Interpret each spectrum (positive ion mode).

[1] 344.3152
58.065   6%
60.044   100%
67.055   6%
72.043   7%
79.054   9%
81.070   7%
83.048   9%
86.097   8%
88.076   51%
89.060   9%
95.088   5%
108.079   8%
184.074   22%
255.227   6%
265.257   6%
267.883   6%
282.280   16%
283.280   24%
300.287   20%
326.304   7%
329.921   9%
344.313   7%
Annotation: The ion is C20H42NO3+. Confidence 0.98. Elutes at 1.4 min.
Fragment ions: 344.313 precursor; 326.304 C20H40NO2+; 282.280 C18H36NO+; 88.076 C4H10NO+; 86.097 C5H12N+; 81.070 C6H9+; 79.054 C6H7+; 67.055 C5H7+; 60.044 C2H6NO+; 58.065 C3H8N+
Possible structures for C20H41NO3 [M+H]+ (probability): 4-(hydroxymethyl)-2-methyl-6-tetradecyl-1,3-oxazinan-5-ol, CCCCCCCCCCCCCCC1OC(C)NC(CO)C1O: 0.39; none of these: 0.61

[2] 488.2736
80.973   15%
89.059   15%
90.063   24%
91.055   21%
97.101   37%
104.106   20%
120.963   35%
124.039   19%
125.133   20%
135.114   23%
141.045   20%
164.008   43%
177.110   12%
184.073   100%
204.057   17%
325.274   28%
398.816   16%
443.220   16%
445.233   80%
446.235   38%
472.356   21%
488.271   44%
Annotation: The ion is C22H44NNaO7P+. Another ion of the same compound would help confirm this. Confidence 0.92. Elutes at 1.7 min.
Fragment ions: 488.271 precursor; 445.233 C20H39NaO7P+; 325.274 C20H37O3+; 164.008 C2H8NNaO4P+; 125.133 C9H17+; 124.039 C6H6NO2+; 104.106 C5H14NO+; 97.101 C7H13+; 91.055 C7H7+; 89.059 C4H9O2+

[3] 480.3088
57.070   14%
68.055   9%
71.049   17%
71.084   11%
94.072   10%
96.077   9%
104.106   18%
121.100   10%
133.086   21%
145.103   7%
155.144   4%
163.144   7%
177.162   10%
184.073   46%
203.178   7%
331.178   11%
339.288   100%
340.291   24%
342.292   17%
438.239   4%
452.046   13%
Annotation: The ion is C23H47NO7P+. Confidence 0.99. Elutes at 2.5 min.
Fragment ions: 339.288 C21H39O3+; 155.144 C10H19O+; 133.086 C6H13O3+; 71.049 C4H7O+; 57.070 C4H9+

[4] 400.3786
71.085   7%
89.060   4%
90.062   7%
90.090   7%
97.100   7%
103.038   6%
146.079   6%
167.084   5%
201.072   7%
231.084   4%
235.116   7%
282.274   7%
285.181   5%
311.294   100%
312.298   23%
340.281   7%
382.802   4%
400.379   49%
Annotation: The ion is C24H50NO3+. Confidence 0.97. Elutes at 4.6 min.
Fragment ions: 400.379 precursor; 311.294 C20H39O2+; 103.038 C4H7O3+; 97.100 C7H13+; 71.085 C5H11+

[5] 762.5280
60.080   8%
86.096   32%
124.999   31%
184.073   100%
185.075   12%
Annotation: C40H77NO10P+; most likely C40H76NO10P as [M+H]+. No structure assigned. Class: Glycerophospholipids. Confidence 0.94. Elutes at 6.3 min.
Fragment ions: 124.999 C2H6O4P+; 86.096 C5H12N+; 60.080 C3H10N+

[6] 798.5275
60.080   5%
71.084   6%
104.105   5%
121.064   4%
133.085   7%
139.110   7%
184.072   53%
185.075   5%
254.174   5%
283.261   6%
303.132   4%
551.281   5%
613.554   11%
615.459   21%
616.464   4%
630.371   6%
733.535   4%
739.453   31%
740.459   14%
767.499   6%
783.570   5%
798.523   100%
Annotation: The ion is C41H78NNaO10P+. Another ion of the same compound would help confirm this. Confidence 0.94. Elutes at 6.7 min.
Fragment ions: 798.523 precursor; 739.453 C38H69NaO10P+; 733.535 C40H78O9P+; 630.371 C30H58NNaO9P+; 613.554 C39H74NaO3+; 303.132 C12H25NaO5P+; 254.174 C14H24NO3+; 139.110 C7H16NaO+; 121.064 C8H9O+; 60.080 C3H10N+

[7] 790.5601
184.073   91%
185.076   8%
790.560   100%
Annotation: C42H81NO10P+; most likely C42H80NO10P as [M+H]+. No structure assigned. Confidence 0.94. Elutes at 8.1 min.

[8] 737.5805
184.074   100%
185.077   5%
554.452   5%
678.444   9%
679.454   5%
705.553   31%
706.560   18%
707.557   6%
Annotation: The ion is C39H82N2O8P+. Confidence 0.94. Elutes at 8.3 min.
Fragment ions: 705.553 C38H78N2O7P+; 554.452 C29H65NO6P+

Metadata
Organism or sample type: Tunicata
Instrument: 6545 Q-TOF LC/MS
Preparation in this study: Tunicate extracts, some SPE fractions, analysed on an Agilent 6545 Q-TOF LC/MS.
Material: tunicate
Method: Agilent 6545 Q-TOF LC/MS
Title: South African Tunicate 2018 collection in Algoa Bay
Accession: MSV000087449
